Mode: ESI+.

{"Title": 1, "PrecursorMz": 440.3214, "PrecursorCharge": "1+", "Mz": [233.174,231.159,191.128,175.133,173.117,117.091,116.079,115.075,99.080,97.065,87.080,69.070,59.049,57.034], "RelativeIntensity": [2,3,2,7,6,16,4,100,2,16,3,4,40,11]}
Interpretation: Ion C21H46NO8+, likely [M+NH4]+ of C21H42O8; structure open. Class: Organooxygen compounds. Confidence 0.99. Elutes at 4.6 min.
Peaks: 175.133 C9H19O3+; 173.117 C9H17O3+; 117.091 C6H13O2+; 115.075 C6H11O2+; 97.065 C6H9O+; 59.049 C3H7O+; 57.034 C3H5O+
Ranked candidates for C21H42O8 [M+NH4]+: CC(O)COC(C)COC(C)COC(C)COC(C)COC(C)COCC1CO1 (in silico), p=10%; CC(=O)COC(C)COC(C)COC(C)COC(C)COC(C)COC(C)CO (in silico), p=3%; none of these, p=87%

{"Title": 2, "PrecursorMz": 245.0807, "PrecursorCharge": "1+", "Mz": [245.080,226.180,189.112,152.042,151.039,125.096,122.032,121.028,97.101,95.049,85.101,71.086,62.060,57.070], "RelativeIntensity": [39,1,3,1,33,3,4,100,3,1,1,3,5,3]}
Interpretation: C14H12O4, seen as [M+H]+. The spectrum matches Dioxybenzone, COc1ccc(C(=O)c2ccccc2O)c(O)c1 (MSI level 2). (Benzenoids / Benzene and substituted derivatives). Elutes at 5.3 min.
Peaks: 245.080 precursor; 151.039 C8H7O3+ (piece *C(=O)c1ccc(OC)cc1O); 121.028 C7H5O2+; 95.049 C6H7O+ (piece *c1ccccc1O)

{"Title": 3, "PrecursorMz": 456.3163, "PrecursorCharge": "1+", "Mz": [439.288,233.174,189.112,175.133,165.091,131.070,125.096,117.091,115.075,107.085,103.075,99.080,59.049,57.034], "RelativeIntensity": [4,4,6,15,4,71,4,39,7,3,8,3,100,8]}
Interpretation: Ion C21H46NO9+, likely [M+NH4]+ of C21H42O9; structure open. Confidence 0.95. Elutes at 4.5 min.
Peaks: 233.174 C12H25O4+; 189.112 C9H17O4+; 175.133 C9H19O3+; 131.070 C6H11O3+; 117.091 C6H13O2+; 115.075 C6H11O2+; 103.075 C5H11O2+; 59.049 C3H7O+; 57.034 C3H5O+
Ranked candidates for C21H42O9 [M+NH4]+: CC(O)COC(C)COC(C)COC(C)COC(C)COC(C)COC(C)C(=O)O (in silico), p=15%; CC(O)COC(C)COC(C)COC(C)COC(C)COC(C)COCCC(=O)O, p=5%; none of these, p=80%

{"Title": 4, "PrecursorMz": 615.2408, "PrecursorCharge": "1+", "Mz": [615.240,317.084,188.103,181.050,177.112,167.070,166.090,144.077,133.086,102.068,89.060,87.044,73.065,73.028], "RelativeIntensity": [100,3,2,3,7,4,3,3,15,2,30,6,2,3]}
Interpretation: Ion C30H40NaO12+, likely [M+Na]+ of C30H40O12; structure open. Confidence 0.97. Elutes at 4.3 min.
Peaks: 615.240 precursor; 317.084 C11H18NaO9+; 181.050 C9H9O4+; 177.112 C8H17O4+; 167.070 C9H11O3+; 133.086 C6H13O3+; 89.060 C4H9O2+; 87.044 C4H7O2+; 73.065 C4H9O+; 73.028 C3H5O2+

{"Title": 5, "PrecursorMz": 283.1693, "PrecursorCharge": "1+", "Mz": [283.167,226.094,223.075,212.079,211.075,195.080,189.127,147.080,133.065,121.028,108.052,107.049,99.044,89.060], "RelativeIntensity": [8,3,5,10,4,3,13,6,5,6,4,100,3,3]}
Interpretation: Ion formula C19H23O2+; adduct and structure open. Confidence 1.00. Elutes at 4.1 min.
Peaks: 283.167 precursor; 189.127 C13H17O+; 147.080 C10H11O+; 133.065 C9H9O+; 121.028 C7H5O2+; 107.049 C7H7O+
Ranked candidates for C19H24O3 [M+H-H2O]+: Centrolobol, Oc1ccc(CCCCC(O)CCc2ccc(O)cc2)cc1, p=10%; none of these, p=90%

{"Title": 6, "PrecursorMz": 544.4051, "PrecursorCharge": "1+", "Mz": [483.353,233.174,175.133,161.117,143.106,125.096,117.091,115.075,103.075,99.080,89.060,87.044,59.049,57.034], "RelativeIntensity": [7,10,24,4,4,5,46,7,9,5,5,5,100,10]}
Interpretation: Ion C26H58NO10+, likely [M+NH4]+ of C26H54O10; structure open. Class: Organooxygen compounds. Confidence 0.93. Elutes at 4.9 min.
Peaks: 483.353 C24H51O9+; 233.174 C12H25O4+; 175.133 C9H19O3+; 161.117 C8H17O3+; 143.106 C8H15O2+; 125.096 C8H13O+; 117.091 C6H13O2+; 115.075 C6H11O2+; 103.075 C5H11O2+; 99.080 C6H11O+; 89.060 C4H9O2+; 87.044 C4H7O2+; 59.049 C3H7O+; 57.034 C3H5O+

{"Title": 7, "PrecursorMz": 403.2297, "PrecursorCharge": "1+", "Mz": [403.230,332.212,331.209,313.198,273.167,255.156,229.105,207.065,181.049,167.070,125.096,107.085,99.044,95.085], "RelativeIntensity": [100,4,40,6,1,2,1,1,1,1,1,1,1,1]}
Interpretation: Ion C18H36NaO8+, likely [M+Na]+ of C18H36O8; structure open. Class: Carboxylic acids and derivatives. Confidence 0.91. Elutes at 4.1 min.
Peaks: 403.230 precursor; 331.209 C15H32NaO6+; 313.198 C15H30NaO5+; 255.156 C12H24NaO4+
Ranked candidates for C18H36O8 [M+Na]+: CCC(C)COCCOCCOCCOCCOCCOCCC(=O)O, p=30%; CCCCCOCCOCCOCCOCCOCCOCCC(=O)O, p=30%; none of these, p=40%

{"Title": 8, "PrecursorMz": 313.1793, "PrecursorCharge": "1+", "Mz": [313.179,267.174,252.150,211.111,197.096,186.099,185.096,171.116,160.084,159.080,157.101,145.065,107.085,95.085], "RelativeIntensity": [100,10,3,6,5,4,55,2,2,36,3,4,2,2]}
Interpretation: Ion formula C20H25O3+; adduct and structure open. Class: Prenol lipids. Confidence 1.00. Elutes at 4.8 min.
Peaks: 313.179 precursor; 267.174 C19H23O+; 211.111 C15H15O+; 197.096 C14H13O+; 185.096 C13H13O+; 159.080 C11H11O+; 157.101 C12H13+; 145.065 C10H9O+

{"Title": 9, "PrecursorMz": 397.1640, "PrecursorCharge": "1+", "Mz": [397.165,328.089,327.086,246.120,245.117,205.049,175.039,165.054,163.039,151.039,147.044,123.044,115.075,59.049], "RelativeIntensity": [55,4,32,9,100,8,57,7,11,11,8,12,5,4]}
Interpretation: Best ion formula, uncertain: C23H25O6+. Confidence 0.68. Elutes at 4.7 min.
Peaks: 397.165 precursor; 327.086 C18H15O6+; 245.117 C15H17O3+; 205.049 C11H9O4+; 175.039 C10H7O3+; 165.054 C9H9O3+; 163.039 C9H7O3+; 151.039 C8H7O3+; 147.044 C9H7O2+; 123.044 C7H7O2+; 115.075 C6H11O2+; 59.049 C3H7O+

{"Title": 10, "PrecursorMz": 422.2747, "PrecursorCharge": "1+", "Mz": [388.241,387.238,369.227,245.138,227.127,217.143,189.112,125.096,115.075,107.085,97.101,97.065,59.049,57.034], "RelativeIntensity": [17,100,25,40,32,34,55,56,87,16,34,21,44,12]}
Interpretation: Ion C20H40NO8+, likely [M+NH4]+ of C20H36O8; structure open. Confidence 0.95. Elutes at 4.7 min.
Peaks: 387.238 C20H35O7+; 369.227 C20H33O6+; 245.138 C12H21O5+; 227.127 C12H19O4+; 217.143 C11H21O4+; 189.112 C9H17O4+; 125.096 C8H13O+; 115.075 C6H11O2+; 107.085 C8H11+; 97.101 C7H13+; 97.065 C6H9O+; 59.049 C3H7O+; 57.034 C3H5O+

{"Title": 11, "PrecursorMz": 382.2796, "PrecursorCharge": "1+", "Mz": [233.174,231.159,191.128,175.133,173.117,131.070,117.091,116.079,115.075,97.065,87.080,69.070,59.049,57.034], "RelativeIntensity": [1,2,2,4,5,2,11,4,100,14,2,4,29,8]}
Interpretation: Ion C18H40NO7+, likely [M+NH4]+ of C18H36O7; structure open. Class: Organooxygen compounds. Confidence 0.97. Elutes at 4.2 min.
Peaks: 173.117 C9H17O3+; 117.091 C6H13O2+; 115.075 C6H11O2+; 97.065 C6H9O+; 59.049 C3H7O+; 57.034 C3H5O+

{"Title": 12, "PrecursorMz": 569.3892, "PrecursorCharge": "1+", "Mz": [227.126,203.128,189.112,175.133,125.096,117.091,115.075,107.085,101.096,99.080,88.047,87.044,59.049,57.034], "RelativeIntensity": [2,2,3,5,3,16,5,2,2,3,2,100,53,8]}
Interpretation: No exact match. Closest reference: PPG (9), CC(O)COC(C)COC(C)COC(C)COC(C)COC(C)COC(C)COC(C)COC(C)CO ([M+H]+ 541.3946), shifted by +27.9949 (+CO). Likely C28H56O11, observed as [M+H]+. The link is tentative. Elutes at 5.9 min.
Peaks: 203.128 C10H19O4+; 175.133 C9H19O3+; 117.091 C6H13O2+; 115.075 C6H11O2+; 101.096 C6H13O+; 99.080 C6H11O+; 87.044 C4H7O2+; 59.049 C3H7O+; 57.034 C3H5O+

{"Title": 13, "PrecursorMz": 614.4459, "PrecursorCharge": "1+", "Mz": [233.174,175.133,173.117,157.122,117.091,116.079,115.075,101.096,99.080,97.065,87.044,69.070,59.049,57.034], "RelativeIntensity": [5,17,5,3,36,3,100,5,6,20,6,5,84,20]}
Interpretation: Ion C30H64NO11+, likely [M+NH4]+ of C30H60O11; structure open. Class: Organooxygen compounds. Confidence 0.95. Elutes at 5.7 min.
Peaks: 233.174 C12H25O4+; 175.133 C9H19O3+; 173.117 C9H17O3+; 117.091 C6H13O2+; 115.075 C6H11O2+; 101.096 C6H13O+; 99.080 C6H11O+; 97.065 C6H9O+; 87.044 C4H7O2+; 69.070 C5H9+; 59.049 C3H7O+; 57.034 C3H5O+
Ranked candidates for C30H60O11 [M+NH4]+: CC(O)COC(C)COC(C)COC(C)COC(C)COC(C)COC(C)COC(C)COC(C)COCC1CO1 (in silico), p=13%; none of these, p=87%

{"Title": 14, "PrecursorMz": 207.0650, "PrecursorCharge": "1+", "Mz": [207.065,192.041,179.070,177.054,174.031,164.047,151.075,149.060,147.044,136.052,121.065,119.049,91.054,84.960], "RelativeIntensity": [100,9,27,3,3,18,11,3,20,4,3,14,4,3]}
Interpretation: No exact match. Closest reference: 3,4-Dimethoxycinnamic acid, COc1ccc(C=CC(=O)O)cc1OC ([M+H-H2O]+ 191.0703), shifted by +15.9949 (+O). That gives C11H11O4+. The formula is firmer than the structure. Elutes at 4.5 min.
Peaks: 207.065 precursor; 192.041 C10H8O4+•; 179.070 C10H11O3+; 177.054 C10H9O3+; 164.047 C9H8O3+•; 151.075 C9H11O2+; 149.060 C9H9O2+; 147.044 C9H7O2+; 136.052 C8H8O2+•; 121.065 C8H9O+; 119.049 C8H7O+; 91.054 C7H7+

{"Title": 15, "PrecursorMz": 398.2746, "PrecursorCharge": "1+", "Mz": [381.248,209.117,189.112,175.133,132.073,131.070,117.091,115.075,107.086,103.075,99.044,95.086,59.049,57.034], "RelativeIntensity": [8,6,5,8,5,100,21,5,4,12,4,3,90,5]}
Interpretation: Ion C18H40NO8+, likely [M+NH4]+ of C18H36O8; structure open. Class: Organooxygen compounds. Confidence 0.96. Elutes at 4.2 min.
Peaks: 381.248 C18H37O8+; 209.117 C12H17O3+; 189.112 C9H17O4+; 175.133 C9H19O3+; 131.070 C6H11O3+; 117.091 C6H13O2+; 115.075 C6H11O2+; 103.075 C5H11O2+; 59.049 C3H7O+; 57.034 C3H5O+
Ranked candidates for C18H36O8 [M+NH4]+: CC(O)COC(C)COC(C)COC(C)COC(C)COC(C)C(=O)O (in silico), p=20%; CC(O)COC(C)COC(C)COC(C)C(=O)OC(C)COC(C)CO, p=3%; none of these, p=77%

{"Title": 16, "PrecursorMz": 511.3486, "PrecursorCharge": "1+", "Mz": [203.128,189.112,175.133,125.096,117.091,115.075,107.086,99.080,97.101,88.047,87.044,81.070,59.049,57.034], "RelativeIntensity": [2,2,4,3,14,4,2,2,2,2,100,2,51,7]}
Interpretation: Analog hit: PPG (9) | CC(O)COC(C)COC(C)COC(C)COC(C)COC(C)COC(C)COC(C)COC(C)CO | [M+H]+ | delta -30.0470 | -C2H6. That gives C25H50O10 ([M+H]+). Treat the relationship as a lead only. Elutes at 5.5 min.
Peaks: 203.128 C10H19O4+; 175.133 C9H19O3+; 117.091 C6H13O2+; 115.075 C6H11O2+; 99.080 C6H11O+; 87.044 C4H7O2+; 59.049 C3H7O+; 57.034 C3H5O+

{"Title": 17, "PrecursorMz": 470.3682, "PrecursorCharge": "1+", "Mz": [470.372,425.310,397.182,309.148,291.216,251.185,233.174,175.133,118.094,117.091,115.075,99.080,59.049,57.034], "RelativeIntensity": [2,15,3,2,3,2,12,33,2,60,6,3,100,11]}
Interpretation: Ion C23H52NO8+, likely [M+NH4]+ of C23H48O8; structure open. Class: Organooxygen compounds. Confidence 0.96. Elutes at 4.5 min.
Peaks: 470.372 precursor; 425.310 C21H45O8+; 233.174 C12H25O4+; 175.133 C9H19O3+; 117.091 C6H13O2+; 115.075 C6H11O2+; 59.049 C3H7O+; 57.034 C3H5O+
Ranked candidates for C23H48O8 [M+NH4]+: CCOCC(C)OCC(C)OCC(C)OCC(C)OCC(C)OCC(C)OCC(C)O, p=19%; CCOC(C)COC(C)COC(C)COC(C)COC(C)COC(C)COC(C)CO, p=18%; none of these, p=63%

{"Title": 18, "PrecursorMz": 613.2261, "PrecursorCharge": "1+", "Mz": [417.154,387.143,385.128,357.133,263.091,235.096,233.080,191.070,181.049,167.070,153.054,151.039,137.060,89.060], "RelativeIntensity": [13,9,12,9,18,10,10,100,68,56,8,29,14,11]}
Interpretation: Ion C32H37O12+, likely [M+H]+ of C32H36O12; structure open. Class: Furanoid lignans. Confidence 0.92. Elutes at 4.5 min.
Peaks: 417.154 C22H25O8+; 387.143 C21H23O7+; 385.128 C21H21O7+; 357.133 C20H21O6+; 263.091 C14H15O5+; 235.096 C13H15O4+; 233.080 C13H13O4+; 191.070 C11H11O3+; 181.049 C9H9O4+; 167.070 C9H11O3+; 153.054 C8H9O3+; 151.039 C8H7O3+; 137.060 C8H9O2+; 89.060 C4H9O2+

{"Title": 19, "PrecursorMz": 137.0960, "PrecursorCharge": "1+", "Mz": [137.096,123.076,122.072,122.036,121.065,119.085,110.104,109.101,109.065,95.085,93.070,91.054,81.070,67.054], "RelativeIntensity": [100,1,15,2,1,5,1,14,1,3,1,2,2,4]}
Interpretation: Ion formula C9H13O+; adduct and structure open. Confidence 1.00. Elutes at 4.0 min.
Peaks: 137.096 precursor; 122.072 C8H10O+•; 121.065 C8H9O+; 119.085 C9H11+; 109.101 C8H13+; 109.065 C7H9O+; 95.085 C7H11+; 93.070 C7H9+; 91.054 C7H7+; 81.070 C6H9+; 67.054 C5H7+

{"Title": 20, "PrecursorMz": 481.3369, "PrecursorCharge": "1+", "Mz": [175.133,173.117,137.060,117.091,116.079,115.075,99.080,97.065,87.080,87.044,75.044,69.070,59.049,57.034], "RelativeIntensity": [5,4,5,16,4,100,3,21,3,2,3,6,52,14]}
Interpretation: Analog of PPG (8) (CC(O)COC(C)COC(C)COC(C)COC(C)COC(C)COC(C)COC(C)CO); mass difference -2.0157, -H2. Likely C24H48O9, observed as [M+H]+. The link is tentative. Elutes at 5.0 min.
Peaks: 175.133 C9H19O3+; 173.117 C9H17O3+; 117.091 C6H13O2+; 115.075 C6H11O2+; 99.080 C6H11O+; 97.065 C6H9O+; 59.049 C3H7O+; 57.034 C3H5O+

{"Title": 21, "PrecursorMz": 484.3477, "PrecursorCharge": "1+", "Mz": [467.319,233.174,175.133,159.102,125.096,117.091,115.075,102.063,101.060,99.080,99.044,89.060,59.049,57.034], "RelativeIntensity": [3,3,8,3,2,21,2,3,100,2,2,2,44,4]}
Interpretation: Ion C23H50NO9+, likely [M+NH4]+ of C23H46O9; structure open. Confidence 0.90. Elutes at 5.3 min.
Peaks: 175.133 C9H19O3+; 117.091 C6H13O2+; 101.060 C5H9O2+; 59.049 C3H7O+; 57.034 C3H5O+

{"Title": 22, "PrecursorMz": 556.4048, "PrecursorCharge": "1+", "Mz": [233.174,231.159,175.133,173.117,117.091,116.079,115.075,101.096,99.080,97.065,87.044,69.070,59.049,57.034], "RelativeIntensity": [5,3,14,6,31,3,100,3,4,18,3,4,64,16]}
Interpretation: Ion C27H58NO10+, likely [M+NH4]+ of C27H54O10; structure open. Class: Organooxygen compounds. Confidence 0.94. Elutes at 5.4 min.
Peaks: 233.174 C12H25O4+; 175.133 C9H19O3+; 173.117 C9H17O3+; 117.091 C6H13O2+; 115.075 C6H11O2+; 99.080 C6H11O+; 97.065 C6H9O+; 69.070 C5H9+; 59.049 C3H7O+; 57.034 C3H5O+
Ranked candidates for C27H54O10 [M+NH4]+: CC(O)COC(C)COC(C)COC(C)COC(C)COC(C)COC(C)COC(C)COCC1CO1 (in silico), p=11%; CC(CO)OCC(C)OCC(C)OCC(C)OCC(C)OCC(C)OCC(C)OCC(C)OCC1CO1 (in silico), p=3%; none of these, p=86%

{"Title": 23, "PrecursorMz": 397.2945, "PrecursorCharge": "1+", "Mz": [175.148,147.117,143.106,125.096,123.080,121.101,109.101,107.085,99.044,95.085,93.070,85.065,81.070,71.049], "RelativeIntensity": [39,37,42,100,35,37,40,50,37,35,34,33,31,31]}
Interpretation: Ion C23H41O5+, likely [M+H]+ of C23H40O5; structure open. Confidence 0.87. Elutes at 4.4 min.
Peaks: 175.148 C13H19+; 147.117 C11H15+; 143.106 C8H15O2+; 125.096 C8H13O+; 123.080 C8H11O+; 121.101 C9H13+; 109.101 C8H13+; 107.085 C8H11+; 99.044 C5H7O2+; 95.085 C7H11+; 93.070 C7H9+; 85.065 C5H9O+; 81.070 C6H9+; 71.049 C4H7O+

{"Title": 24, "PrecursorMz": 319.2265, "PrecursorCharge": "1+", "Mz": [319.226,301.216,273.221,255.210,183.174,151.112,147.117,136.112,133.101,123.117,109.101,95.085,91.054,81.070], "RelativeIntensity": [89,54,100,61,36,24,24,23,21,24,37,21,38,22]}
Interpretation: Ion formula C20H31O3+; adduct and structure open. Class: Prenol lipids. Confidence 1.00. Elutes at 5.3 min.
Peaks: 319.226 precursor; 301.216 C20H29O2+; 273.221 C19H29O+; 255.210 C19H27+; 183.174 C12H23O+; 151.112 C10H15O+; 147.117 C11H15+; 133.101 C10H13+; 123.117 C9H15+; 109.101 C8H13+; 95.085 C7H11+; 91.054 C7H7+; 81.070 C6H9+

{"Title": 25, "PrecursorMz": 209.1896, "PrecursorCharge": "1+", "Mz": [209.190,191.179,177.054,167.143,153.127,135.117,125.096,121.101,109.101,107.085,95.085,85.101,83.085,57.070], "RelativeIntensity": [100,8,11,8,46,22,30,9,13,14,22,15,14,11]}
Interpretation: Ion formula C14H25O+; adduct and structure open. Confidence 1.00. Elutes at 5.5 min.
Peaks: 209.190 precursor; 191.179 C14H23+; 167.143 C11H19O+; 153.127 C10H17O+; 135.117 C10H15+; 125.096 C8H13O+; 121.101 C9H13+; 109.101 C8H13+; 107.085 C8H11+; 95.085 C7H11+; 85.101 C6H13+; 83.085 C6H11+; 57.070 C4H9+

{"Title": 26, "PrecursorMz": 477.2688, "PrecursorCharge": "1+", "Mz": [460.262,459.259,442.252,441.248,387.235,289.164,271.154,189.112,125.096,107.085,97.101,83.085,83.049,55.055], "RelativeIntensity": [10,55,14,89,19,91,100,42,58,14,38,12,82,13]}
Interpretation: Ion C23H41O10+, likely [M+H]+ of C23H40O10; structure open. Confidence 0.98. Elutes at 4.6 min.
Peaks: 459.259 C23H39O9+; 441.248 C23H37O8+; 289.164 C14H25O6+; 271.154 C14H23O5+; 189.112 C9H17O4+; 125.096 C8H13O+; 107.085 C8H11+; 97.101 C7H13+; 83.085 C6H11+; 83.049 C5H7O+; 55.055 C4H7+
Ranked candidates for C23H40O10 [M+H]+: O=C(O)CCCCCCCC(=O)OCC(CO)(CO)COC(=O)CCCCCCCC(=O)O (in silico), p=19%; none of these, p=81%

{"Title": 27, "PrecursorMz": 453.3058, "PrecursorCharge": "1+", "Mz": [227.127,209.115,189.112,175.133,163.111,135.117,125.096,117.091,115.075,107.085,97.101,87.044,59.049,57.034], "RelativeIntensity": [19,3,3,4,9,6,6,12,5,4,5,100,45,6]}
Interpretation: Best ion formula, uncertain: C22H45O9+. Confidence 0.54. Elutes at 5.2 min.
Peaks: 227.127 C12H19O4+; 163.111 C11H15O+; 135.117 C10H15+; 125.096 C8H13O+; 117.091 C6H13O2+; 115.075 C6H11O2+; 97.101 C7H13+; 87.044 C4H7O2+; 59.049 C3H7O+; 57.034 C3H5O+
Ranked candidates for C22H44O9 [M+H]+: CC(O)COC(C)COC(C)COC(C)COC(C)COC(C)COC(C)COC=O (in silico), p=13%; none of these, p=87%

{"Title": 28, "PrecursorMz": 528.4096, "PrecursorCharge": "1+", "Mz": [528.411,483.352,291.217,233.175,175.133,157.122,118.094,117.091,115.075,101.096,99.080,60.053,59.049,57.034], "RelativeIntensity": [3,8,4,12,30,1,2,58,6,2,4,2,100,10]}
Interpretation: Ion C26H58NO9+, likely [M+NH4]+ of C26H54O9; structure open. Class: Organooxygen compounds. Confidence 0.95. Elutes at 4.9 min.
Peaks: 528.411 precursor; 483.352 C24H51O9+; 233.175 C12H25O4+; 175.133 C9H19O3+; 117.091 C6H13O2+; 115.075 C6H11O2+; 59.049 C3H7O+; 57.034 C3H5O+
Ranked candidates for C26H54O9 [M+NH4]+: CCOC(C)COC(C)COC(C)COC(C)COC(C)COC(C)COC(C)COC(C)CO, p=35%; CCOCC(C)OCC(C)OCC(C)OCC(C)OCC(C)OCC(C)OCC(C)OCC(C)O, p=19%; none of these, p=46%

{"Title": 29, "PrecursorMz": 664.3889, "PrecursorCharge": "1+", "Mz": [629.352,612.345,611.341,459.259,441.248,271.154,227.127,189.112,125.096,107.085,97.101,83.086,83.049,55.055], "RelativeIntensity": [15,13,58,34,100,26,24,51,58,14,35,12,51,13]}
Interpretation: Ion C32H58NO13+, likely [M+NH4]+ of C32H54O13; structure open. Confidence 0.93. Elutes at 5.5 min.
Peaks: 629.352 C32H53O12+; 611.341 C32H51O11+; 459.259 C23H39O9+; 441.248 C23H37O8+; 271.154 C14H23O5+; 227.127 C12H19O4+; 189.112 C9H17O4+; 125.096 C8H13O+; 107.085 C8H11+; 97.101 C7H13+; 83.086 C6H11+; 83.049 C5H7O+; 55.055 C4H7+
Ranked candidates for C32H54O13 [M+NH4]+: O=C(O)CCCCCCCC(=O)OCC(CO)(COC(=O)CCCCCCCC(=O)O)COC(=O)CCCCCCCC(=O)O (in silico), p=15%; none of these, p=85%

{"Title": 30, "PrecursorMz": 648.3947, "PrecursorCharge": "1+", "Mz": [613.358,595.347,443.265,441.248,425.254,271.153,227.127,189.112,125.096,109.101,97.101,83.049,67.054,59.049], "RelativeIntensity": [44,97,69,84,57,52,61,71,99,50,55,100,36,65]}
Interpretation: Ion C32H58NO12+, likely [M+NH4]+ of C32H54O12; structure open. Confidence 0.98. Elutes at 5.8 min.
Peaks: 613.358 C32H53O11+; 595.347 C32H51O10+; 443.265 C23H39O8+; 441.248 C23H37O8+; 425.254 C23H37O7+; 271.153 C14H23O5+; 227.127 C12H19O4+; 189.112 C9H17O4+; 125.096 C8H13O+; 109.101 C8H13+; 97.101 C7H13+; 83.049 C5H7O+; 67.054 C5H7+; 59.049 C3H7O+

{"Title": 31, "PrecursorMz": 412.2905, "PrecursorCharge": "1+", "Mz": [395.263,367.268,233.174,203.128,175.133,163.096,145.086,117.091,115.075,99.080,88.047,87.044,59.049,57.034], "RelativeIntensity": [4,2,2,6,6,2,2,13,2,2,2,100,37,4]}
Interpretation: Ion C19H42NO8+, likely [M+NH4]+ of C19H38O8; structure open. Confidence 0.93. Elutes at 4.8 min.
Peaks: 203.128 C10H19O4+; 175.133 C9H19O3+; 117.091 C6H13O2+; 87.044 C4H7O2+; 59.049 C3H7O+; 57.034 C3H5O+
Ranked candidates for C19H38O8 [M+NH4]+: CC(O)COC(C)COC(C)COC(C)COC(C)COC(C)COC=O (in silico), p=14%; CC(COC(C)COC(C)COC(C)COC(C)COC(C)CO)OC=O (in silico), p=6%; none of these, p=80%

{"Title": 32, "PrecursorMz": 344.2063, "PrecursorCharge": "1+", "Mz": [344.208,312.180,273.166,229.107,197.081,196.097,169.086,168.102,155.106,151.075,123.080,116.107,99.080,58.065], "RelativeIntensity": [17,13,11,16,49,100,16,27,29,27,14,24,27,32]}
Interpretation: Ion C17H30NO6+, likely [M+H]+ of C17H29NO6; structure open. Confidence 0.92. Elutes at 3.8 min.
Peaks: 344.208 precursor; 312.180 C16H26NO5+; 229.107 C11H17O5+; 197.081 C10H13O4+; 196.097 C10H14NO3+; 169.086 C9H13O3+; 168.102 C9H14NO2+; 155.106 C9H15O2+; 151.075 C9H11O2+; 123.080 C8H11O+; 116.107 C6H14NO+; 99.080 C6H11O+; 58.065 C3H8N+

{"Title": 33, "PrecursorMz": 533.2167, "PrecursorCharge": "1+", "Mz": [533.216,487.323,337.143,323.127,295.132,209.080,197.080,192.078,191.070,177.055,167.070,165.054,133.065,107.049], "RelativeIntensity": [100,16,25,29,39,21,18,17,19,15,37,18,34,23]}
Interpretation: Formula only (level 4): ion C31H33O8+; adduct uncertain. Elutes at 5.7 min.
Peaks: 533.216 precursor; 337.143 C21H21O4+; 323.127 C20H19O4+; 295.132 C19H19O3+; 209.080 C11H13O4+; 197.080 C10H13O4+; 192.078 C11H12O3+•; 191.070 C11H11O3+; 177.055 C10H9O3+; 167.070 C9H11O3+; 165.054 C9H9O3+; 133.065 C9H9O+; 107.049 C7H7O+

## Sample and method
Source given for the study: built environment
Acquired on: Q Exactive
Preparation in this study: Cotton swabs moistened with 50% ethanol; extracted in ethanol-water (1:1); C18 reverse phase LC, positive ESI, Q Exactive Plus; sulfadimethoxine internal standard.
Method: C18 positive ESI Q Exactive Plus
Surface location: floor_addIfOfficeOrLab
Setting: office building
Extract: 50% ethanol
Material: linoleum surface swab
Study: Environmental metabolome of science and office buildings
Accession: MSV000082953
